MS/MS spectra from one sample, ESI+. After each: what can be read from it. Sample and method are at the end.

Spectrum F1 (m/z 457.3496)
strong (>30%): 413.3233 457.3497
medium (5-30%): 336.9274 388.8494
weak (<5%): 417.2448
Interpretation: Composition C24H50NaO6+; not identified further. (p = 0.90). Retention time: 572 s.
Ranked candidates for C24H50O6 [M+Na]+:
0.41 CCCCCCCCCCCCCCOCCOCCOCCOCCOCCO
0.59 not listed
Fragment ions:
457.3497 precursor
413.3233 C22H46NaO5+ (C2H4O lost)

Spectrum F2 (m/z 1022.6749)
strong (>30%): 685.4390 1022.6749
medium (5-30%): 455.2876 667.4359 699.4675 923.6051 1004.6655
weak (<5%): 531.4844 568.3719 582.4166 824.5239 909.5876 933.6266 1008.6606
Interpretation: Surfactin B, CC(C)CCCCCCCCC1CC(=O)NC(CCC(=O)O)C(=O)NC(CC(C)C)C(=O)NC(CC(C)C)C(=O)NC(C(C)C)C(=O)NC(CC(=O)O)C(=O)NC(CC(C)C)C(=O)NC(CC(C)C)C(=O)O1 or a close isomer (C52H91N7O13, [M+H]+). Likely class: Peptidomimetics. (p = 0.90). Retention time: 587 s.
Fragment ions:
1022.6749 precursor
1004.6655 C52H90N7O12+ (H2O lost)
923.6051 C47H83N6O12+ (C5H9NO lost)

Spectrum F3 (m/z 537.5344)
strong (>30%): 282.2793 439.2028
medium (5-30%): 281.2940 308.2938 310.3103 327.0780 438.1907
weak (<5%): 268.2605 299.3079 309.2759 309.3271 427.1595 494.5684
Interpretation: Ion C34H69N2O2+, likely [M+H]+ of C34H68N2O2; structure open. (p = 0.96). Retention time: 592 s.
Fragment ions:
310.3103 C20H40NO+
308.2938 C20H38NO+
282.2793 C18H36NO+
281.2940 C18H37N2+

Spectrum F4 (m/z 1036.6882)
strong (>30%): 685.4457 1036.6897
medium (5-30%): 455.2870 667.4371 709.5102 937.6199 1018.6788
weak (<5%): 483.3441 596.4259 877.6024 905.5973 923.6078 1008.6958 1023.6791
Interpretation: Composition C53H94N7O13+; not identified further. Likely class: Peptidomimetics. (p = 1.00). Retention time: 609 s.
Fragment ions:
1036.6897 precursor
1018.6788 C53H92N7O12+ (H2O lost)
1008.6958 C52H94N7O12+ (CO lost)
937.6199 C48H85N6O12+ (C5H9NO lost)

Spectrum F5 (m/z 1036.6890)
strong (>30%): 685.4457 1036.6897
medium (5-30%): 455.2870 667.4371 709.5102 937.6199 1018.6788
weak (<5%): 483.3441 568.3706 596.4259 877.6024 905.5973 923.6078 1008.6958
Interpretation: Composition C53H94N7O13+; not identified further. Likely class: Peptidomimetics. (p = 1.00). Retention time: 610 s.
Fragment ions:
1036.6897 precursor
1018.6788 C53H92N7O12+ (H2O lost)
1008.6958 C52H94N7O12+ (CO lost)
937.6199 C48H85N6O12+ (C5H9NO lost)

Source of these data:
Organism: Bacillus
MS platform: Waters Vion IMS QTof
Study design: Fermentation broths of 20 Bacillus strains were tested for antibacterial activity against a highly lethal Vibrio strain. Strains fall into two phylogenetic groups (B1 and B2), with B2 showing stronger inhibition. Metabolomics with PCA and OPLS-DA was used to find biomarkers of the active group.
Strain: Bacillus phylogenetic group B1
Extract: ethyl acetate
Material: fermentation broth supernatant
Sample metadata: chromatography: Reversed phase; ACQUITY UPLC BEH C18 (50 x 2.1mm,1.7um)
Study: Metabolomics and Molecular Networking-Guided Screening of Bacillus-Derived Bioactive Compounds Against a Highly Lethal Vibrio Species
Repository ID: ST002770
